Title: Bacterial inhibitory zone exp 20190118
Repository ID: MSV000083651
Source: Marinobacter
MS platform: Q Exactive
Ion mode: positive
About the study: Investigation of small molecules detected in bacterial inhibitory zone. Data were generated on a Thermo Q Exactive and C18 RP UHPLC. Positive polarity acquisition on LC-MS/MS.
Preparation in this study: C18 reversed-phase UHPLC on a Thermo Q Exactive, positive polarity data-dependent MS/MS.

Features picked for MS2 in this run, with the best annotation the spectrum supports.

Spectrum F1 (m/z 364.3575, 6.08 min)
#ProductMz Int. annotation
81.070 4 C6H9+
83.086 16 C6H11+
85.101 1 C6H13+
86.060 2 C4H8NO+
93.070 2 C7H9+
95.086 5 C7H11+
97.065 2 C6H9O+
97.101 8 C7H13+
100.076 3 C5H10NO+
100.112 12 C6H14N+
107.086 2 C8H11+
109.101 3 C8H13+
111.080 2 C7H11O+
111.117 3 C8H15+
114.091 4 C6H12NO+
121.101 3 C9H13+
123.117 1 C9H15+
125.096 2 C8H13O+
128.107 2 C7H14NO+
135.117 4 C10H15+
139.112 1 C9H15O+
142.123 1 C8H16NO+
149.133 3 C11H17+
163.148 2 C12H19+
247.242 3 C18H31+
265.253 2 C18H33O+
282.279 6 C18H36NO+
364.358 100 C24H46NO+ precursor
Call: Ion formula C24H46NO+; adduct and structure open.

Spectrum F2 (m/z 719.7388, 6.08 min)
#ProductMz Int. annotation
256.264 38 C16H34NO+
338.342 88 C22H44NO+
382.405 100 C25H52NO+
Call: C47H95N2O2+ fits the precursor and fragments; [M+H]+ of C47H94N2O2. Structure not assigned.

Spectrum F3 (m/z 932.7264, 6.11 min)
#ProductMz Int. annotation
83.086 9 C6H11+
85.101 100 C6H13+
87.044 12 C4H7O2+
87.081 25 C5H11O+
89.060 92 C4H9O2+
97.101 14 C7H13+
99.117 15 C7H15+
101.060 12 C5H9O2+
103.075 75 C5H11O2+
107.070 6 C4H11O3+
111.117 11 C8H15+
111.896 6
113.132 10 C8H17+
117.091 11 C6H13O2+
131.107 16 C7H15O2+
133.086 25 C6H13O3+
147.101 21 C7H15O3+
168.024 6
169.195 9 C12H25+
191.128 7 C9H19O4+
205.143 8 C10H21O4+
227.237 11 C15H31O+
271.264 35 C17H35O2+
285.278 10 C18H37O2+
324.291 6 C20H38NO2+
329.307 7
671.048 7
881.075 6
Call: C48H102NO15+; most likely C48H98O15 as [M+NH4]+. No structure assigned. Likely class: Organooxygen compounds.
Candidates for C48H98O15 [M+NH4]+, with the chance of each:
CCCCCCCCCCCCOCC(C)OCC(C)OCC(C)OCC(C)OCC(C)OCC(C)OCC(C)OCC(C)OCCOCCOCCOCCOCCOCCO (in silico) 0.11
something else 0.89

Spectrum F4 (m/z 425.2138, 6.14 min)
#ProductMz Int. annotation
95.086 8 C7H11+
109.101 9 C8H13+
121.063 8 C6H10NaO+
123.042 86 C5H8NaO2+
123.081 12 C8H11O+
137.057 27 C6H10NaO2+
163.074 8 C8H12NaO2+
177.089 16 C9H14NaO2+
179.068 38 C8H12NaO3+
181.083 21 C8H14NaO3+
193.084 28 C9H14NaO3+
195.099 31 C9H16NaO3+
209.078 15 C9H14NaO4+
221.114 8 C11H18NaO3+
223.094 12 C10H16NaO4+
235.131 8
237.110 100 C11H18NaO4+
251.126 11 C12H20NaO4+
253.104 10 C11H18NaO5+
253.141 12 C12H22NaO4+
277.140 11 C14H22NaO4+
293.136 10 C14H22NaO5+
295.152 38
307.152 12
351.177 16 C17H28NaO6+
367.173 9
384.412 21
425.214 94 C20H34NaO8+ precursor
Call: C20H34NaO8+; most likely C20H34O8 as [M+Na]+. No structure assigned.

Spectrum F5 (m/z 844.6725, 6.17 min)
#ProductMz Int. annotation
81.070 5 C6H9+
83.086 11 C6H11+
85.101 100 C6H13+
87.044 8 C4H7O2+
87.081 25 C5H11O+
89.060 81
97.101 19 C7H13+
99.117 15 C7H15+
101.060 15 C5H9O2+
103.075 78 C5H11O2+
111.117 18 C8H15+
113.132 6 C8H17+
117.091 8 C6H13O2+
127.148 5 C9H19+
131.106 19 C7H15O2+
133.086 12
145.123 13 C8H17O2+
147.102 20 C7H15O3+
161.117 6 C8H17O3+
169.195 9 C12H25+
191.127 5 C9H19O4+
227.237 9 C15H31O+
271.264 45 C17H35O2+
285.279 11 C18H37O2+
329.306 8 C20H41O3+
343.322 7 C21H43O3+
549.500 5
844.671 5 C44H94NO13+ precursor
Call: C44H94NO13+; most likely C44H90O13 as [M+NH4]+. No structure assigned. Likely class: Organooxygen compounds.

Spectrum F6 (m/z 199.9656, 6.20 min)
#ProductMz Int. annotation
90.977 6
165.978 43 C7H4NS2+
166.986 37
199.966 100 C7H6NS3+ precursor
Call: C7H6NS3+; most likely C7H5NS3 as [M+H]+. No structure assigned.
Candidates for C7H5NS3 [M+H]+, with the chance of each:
2-(disulfanyl)-1,3-benzothiazole, SSc1nc2ccccc2s1 0.31
something else 0.69

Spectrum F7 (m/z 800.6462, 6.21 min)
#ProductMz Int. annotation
83.086 16 C6H11+
85.065 6 C5H9O+
85.101 100 C6H13+
87.044 9 C4H7O2+
87.080 26 C5H11O+
89.060 68
97.101 24 C7H13+
99.117 16 C7H15+
101.060 14 C5H9O2+
103.075 85 C5H11O2+
111.117 15 C8H15+
113.133 11 C8H17+
117.091 15 C6H13O2+
125.133 7 C9H17+
131.107 21 C7H15O2+
133.086 9
145.122 11 C8H17O2+
147.102 16 C7H15O3+
161.118 10 C8H17O3+
169.196 11 C12H25+
175.133 5 C9H19O3+
205.143 7 C10H21O4+
227.237 14 C15H31O+
271.263 32 C17H35O2+
285.278 15 C18H37O2+
299.296 10 C19H39O2+
329.306 10 C20H41O3+
343.320 6 C21H43O3+
Call: C42H90NO12+; most likely C42H86O12 as [M+NH4]+. No structure assigned. Likely class: Organooxygen compounds.

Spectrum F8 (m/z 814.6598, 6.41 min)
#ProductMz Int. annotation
83.086 16 C6H11+
85.101 100 C6H13+
87.081 19 C5H11O+
89.060 36
91.871 4
97.101 20 C7H13+
99.117 11 C7H15+
101.060 14 C5H9O2+
103.075 67 C5H11O2+
111.117 11 C8H15+
113.132 5 C8H17+
115.076 6 C6H11O2+
117.091 15 C6H13O2+
124.087 5
131.106 11 C7H15O2+
133.086 5
145.122 11 C8H17O2+
147.102 10 C7H15O3+
161.118 6 C8H17O3+
191.126 6 C9H19O4+
227.237 9 C15H31O+
255.269 4 C17H35O+
271.263 12 C17H35O2+
285.279 11 C18H37O2+
299.295 30 C19H39O2+
343.320 5 C21H43O3+
447.348 5 C28H47O4+
449.360 7
Call: C43H92NO12+; most likely C43H88O12 as [M+NH4]+. No structure assigned. Likely class: Organooxygen compounds.

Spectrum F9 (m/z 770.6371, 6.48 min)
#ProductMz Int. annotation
81.070 6 C6H9+
83.086 11 C6H11+
85.065 6 C5H9O+
85.101 100 C6H13+
87.081 25 C5H11O+
89.060 26
95.086 7 C7H11+
97.101 15 C7H13+
99.117 13 C7H15+
101.059 6 C5H9O2+
103.076 59 C5H11O2+
111.117 8 C8H15+
113.133 10 C8H17+
117.091 13 C6H13O2+
123.042 6
125.133 7 C9H17+
145.123 7 C8H17O2+
147.102 10 C7H15O3+
161.117 6 C8H17O3+
226.952 8
227.236 6 C15H31O+
249.198 5
255.269 12 C17H35O+
285.279 6 C18H37O2+
299.294 23 C19H39O2+
313.309 11 C20H41O2+
447.346 5
480.490 5
Call: C41H88NO11+; most likely C41H84O11 as [M+NH4]+. No structure assigned. Likely class: Organooxygen compounds.

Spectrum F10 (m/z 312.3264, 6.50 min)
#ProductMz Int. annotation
81.070 1 C6H9+
83.086 5 C6H11+
84.081 5 C5H10N+
85.101 2 C6H13+
90.977 1
95.086 1 C7H11+
97.101 4 C7H13+
98.097 1 C6H12N+
107.967 1
109.101 1 C8H13+
111.117 1 C8H15+
123.042 1
123.081 1
238.113 1
268.300 6 C18H38N+
294.316 12 C20H40N+
312.327 100 C20H42NO+ precursor
Call: C20H42NO+; most likely C20H41NO as [M+H]+. No structure assigned.
Candidates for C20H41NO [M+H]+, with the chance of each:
2-(octadec-1-enylamino)ethanol, CCCCCCCCCCCCCCCCC=CNCCO 0.38
1-(octadec-1-enylamino)ethanol, CCCCCCCCCCCCCCCCC=CNC(C)O 0.18
something else 0.44

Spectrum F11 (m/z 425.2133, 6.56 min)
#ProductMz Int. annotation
97.065 10 C6H9O+
121.062 7 C6H10NaO+
123.042 82 C5H8NaO2+
123.081 14 C8H11O+
137.057 31 C6H10NaO2+
151.073 10 C7H12NaO2+
177.089 14 C9H14NaO2+
179.068 38 C8H12NaO3+
181.084 30 C8H14NaO3+
193.084 25 C9H14NaO3+
195.100 25 C9H16NaO3+
197.078 8 C8H14NaO4+
209.078 12 C9H14NaO4+
221.115 8 C11H18NaO3+
223.094 11 C10H16NaO4+
235.093 7 C11H16NaO4+
235.130 14 C12H20NaO3+
237.110 100 C11H18NaO4+
251.125 10 C12H20NaO4+
253.104 12 C11H18NaO5+
253.140 11 C12H22NaO4+
277.141 8 C14H22NaO4+
279.120 7 C13H20NaO5+
295.151 37 C14H24NaO5+
307.151 15
337.162 7
351.177 16
425.213 95 C20H34NaO8+ precursor
Call: C20H34NaO8+; most likely C20H34O8 as [M+Na]+. No structure assigned.

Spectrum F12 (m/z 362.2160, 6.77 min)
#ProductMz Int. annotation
79.054 15 C6H7+
81.070 13 C6H9+
85.029 13 C4H5O2+
85.065 24 C5H9O+
90.977 50
93.070 20 C7H9+
95.049 23 C6H7O+
95.086 23 C7H11+
97.065 100 C6H9O+
99.044 89 C5H7O2+
101.060 53 C5H9O2+
107.086 14 C8H11+
109.065 27 C7H9O+
109.101 14 C8H13+
111.080 45 C7H11O+
113.060 75 C6H9O2+
115.075 23 C6H11O2+
121.101 18 C9H13+
123.080 46 C8H11O+
125.060 11 C7H9O2+
127.075 10 C7H11O2+
137.096 16 C9H13O+
139.075 12 C8H11O2+
141.091 10 C8H13O2+
153.091 16 C9H13O2+
157.086 19 C8H13O3+
158.964 37
169.086 10 C9H13O3+
Call: C17H32NO7+; most likely C17H28O7 as [M+NH4]+. No structure assigned.

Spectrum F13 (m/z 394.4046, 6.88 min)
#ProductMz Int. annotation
88.076 4 C4H10NO+
312.326 84 C20H42NO+
377.263 13
394.405 100 C26H52NO+ precursor
Call: C26H52NO+; most likely C26H51NO as [M+H]+. No structure assigned. Likely class: Fatty Acyls.
Candidates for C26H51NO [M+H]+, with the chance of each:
CCCCCCCCCCCCCCCCCCCC(=O)NC1CCCCC1 (in silico) 0.16
something else 0.84

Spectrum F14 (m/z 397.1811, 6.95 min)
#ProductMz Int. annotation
97.064 6 C6H9O+
109.101 5 C8H13+
113.059 6 C6H9O2+
121.062 10 C6H10NaO+
123.042 50 C5H8NaO2+
123.080 7 C8H11O+
137.057 22 C6H10NaO2+
177.088 9 C9H14NaO2+
179.068 12 C8H12NaO3+
179.103 7 C9H16NaO2+
181.084 12 C8H14NaO3+
191.068 6 C9H12NaO3+
193.084 33 C9H14NaO3+
195.098 9 C9H16NaO3+
207.100 16 C10H16NaO3+
209.079 100 C9H14NaO4+
223.092 7 C10H16NaO4+
225.073 6 C9H14NaO5+
235.131 5 C12H20NaO3+
237.110 53 C11H18NaO4+
239.087 5 C10H16NaO5+
251.088 7 C11H16NaO5+
251.125 7 C12H20NaO4+
265.104 5 C12H18NaO5+
267.121 27
323.145 11 C15H24NaO6+
365.155 9 C17H26NaO7+
397.181 90 C18H30NaO8+ precursor
Call: C18H30NaO8+; most likely C18H30O8 as [M+Na]+. No structure assigned.

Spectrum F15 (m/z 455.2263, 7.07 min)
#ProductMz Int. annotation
97.065 10 C6H9O+
121.063 15 C6H10NaO+
123.042 98 C5H8NaO2+
123.080 16 C8H11O+
137.058 27 C6H10NaO2+
151.073 18 C7H12NaO2+
163.073 14 C8H12NaO2+
177.089 13 C9H14NaO2+
179.068 19 C8H12NaO3+
181.083 24 C8H14NaO3+
193.084 37 C9H14NaO3+
195.100 27 C9H16NaO3+
197.079 15 C8H14NaO4+
207.099 14 C10H16NaO3+
209.078 48 C9H14NaO4+
211.094 10 C9H16NaO4+
223.095 16 C10H16NaO4+
235.131 13 C12H20NaO3+
237.110 38 C11H18NaO4+
251.125 20 C12H20NaO4+
265.105 10 C12H18NaO5+
267.121 39
283.116 13
295.152 34
309.168 11 C15H26NaO5+
325.164 23
381.189 13
455.224 100 C21H36NaO9+ precursor
Call: C21H36NaO9+; most likely C21H36O9 as [M+Na]+. No structure assigned.
